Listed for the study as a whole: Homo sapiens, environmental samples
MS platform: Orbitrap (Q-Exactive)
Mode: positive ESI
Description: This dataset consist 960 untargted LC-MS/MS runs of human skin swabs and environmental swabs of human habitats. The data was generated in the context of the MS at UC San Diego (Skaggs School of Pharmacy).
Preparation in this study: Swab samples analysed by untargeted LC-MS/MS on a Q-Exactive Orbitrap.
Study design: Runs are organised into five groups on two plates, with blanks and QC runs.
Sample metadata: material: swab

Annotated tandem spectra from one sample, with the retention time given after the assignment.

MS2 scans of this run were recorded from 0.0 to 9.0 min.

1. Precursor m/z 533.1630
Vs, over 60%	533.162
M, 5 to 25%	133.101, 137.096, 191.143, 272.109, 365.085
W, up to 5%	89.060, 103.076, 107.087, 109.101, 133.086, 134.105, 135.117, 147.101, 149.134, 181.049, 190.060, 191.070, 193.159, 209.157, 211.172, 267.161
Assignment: C24H30NaO12+; most likely C24H30O12 as [M+Na]+. No structure assigned. Class: Tannins. Retention 2.63 min.
Peak formulas, by exact mass: 533.162: C24H30NaO12+ (precursor) | 365.085: C15H18NaO9+ | 193.159: C13H21O+ | 191.143: C13H19O+ | 191.070: C11H11O3+ | 190.060: C9H11NaO3+• | 181.049: C9H9O4+ | 147.101: C7H15O3+ | 137.096: C9H13O+ | 135.117: C10H15+ | 133.101: C10H13+ | 133.086: C6H13O3+ | 109.101: C8H13+ | 103.076: C5H11O2+ | 89.060: C4H9O2+

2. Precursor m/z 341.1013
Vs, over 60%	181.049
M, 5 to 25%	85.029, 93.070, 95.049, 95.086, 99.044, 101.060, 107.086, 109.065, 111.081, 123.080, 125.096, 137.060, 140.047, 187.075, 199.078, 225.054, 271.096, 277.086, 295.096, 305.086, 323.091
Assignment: The ion is C19H17O6+. Retention 3.36 min.
Peak formulas, by exact mass: 323.091: C19H15O5+ (H2O lost) | 295.096: C18H15O4+ (CH2O2 lost) | 277.086: C18H13O3+ (CH2O2 + H2O lost) | 271.096: C16H15O4+ (C3H2O2 lost) | 225.054: C14H9O3+ | 187.075: C12H11O2+ | 181.049: C9H9O4+ | 137.060: C8H9O2+ | 111.081: C7H11O+ | 109.065: C7H9O+ | 107.086: C8H11+ | 101.060: C5H9O2+ | 99.044: C5H7O2+ | 95.086: C7H11+ | 95.049: C6H7O+ | 93.070: C7H9+ | 85.029: C4H5O2+

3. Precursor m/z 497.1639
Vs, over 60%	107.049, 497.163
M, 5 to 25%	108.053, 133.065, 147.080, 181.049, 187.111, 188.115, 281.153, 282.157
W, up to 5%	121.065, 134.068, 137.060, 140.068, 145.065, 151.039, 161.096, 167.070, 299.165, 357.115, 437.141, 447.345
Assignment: C21H30NaO12+; most likely C21H30O12 as [M+Na]+. No structure assigned. Retention 2.82 min.
Peak formulas, by exact mass: 497.163: C21H30NaO12+ (precursor) | 281.153: C19H21O2+ | 187.111: C13H15O+ | 181.049: C9H9O4+ | 167.070: C9H11O3+ | 161.096: C11H13O+ | 151.039: C8H7O3+ | 147.080: C10H11O+ | 133.065: C9H9O+ | 107.049: C7H7O+

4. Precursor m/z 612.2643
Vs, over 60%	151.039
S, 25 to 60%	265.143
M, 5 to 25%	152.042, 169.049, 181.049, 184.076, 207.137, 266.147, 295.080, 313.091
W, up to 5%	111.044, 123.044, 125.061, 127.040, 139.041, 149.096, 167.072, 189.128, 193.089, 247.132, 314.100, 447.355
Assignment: C29H42NO13+; most likely C29H38O13 as [M+NH4]+. No structure assigned. Retention 3.04 min.
Peak formulas, by exact mass: 313.091: C14H17O8+ | 295.080: C14H15O7+ | 265.143: C15H21O4+ | 247.132: C15H19O3+ | 207.137: C13H19O2+ | 184.076: C12H10NO+ | 181.049: C9H9O4+ | 169.049: C8H9O4+ | 151.039: C8H7O3+
Chance of each structure for C29H38O13 [M+NH4]+: COc1cc(C(=O)OCC2OC(OC3CC4(C)COC(C)(C3)C4(O)C=CC(C)=CC(=O)O)C(O)C(O)C2O)ccc1O: 0.44 | none of these: 0.56

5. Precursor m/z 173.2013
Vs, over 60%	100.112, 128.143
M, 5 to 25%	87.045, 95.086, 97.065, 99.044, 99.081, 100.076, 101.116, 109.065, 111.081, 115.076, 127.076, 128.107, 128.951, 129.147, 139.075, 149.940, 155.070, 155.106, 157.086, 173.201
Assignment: C10H25N2+; most likely C10H24N2 as [M+H]+. No structure assigned. Class: Organonitrogen compounds. Retention 0.60 min.
Peak formulas, by exact mass: 173.201: C10H25N2+ (precursor) | 128.143: C8H18N+ (C2H7N lost) | 100.112: C6H14N+ (C4H11N lost) | 95.086: C7H11+ (C3H14N2 lost)
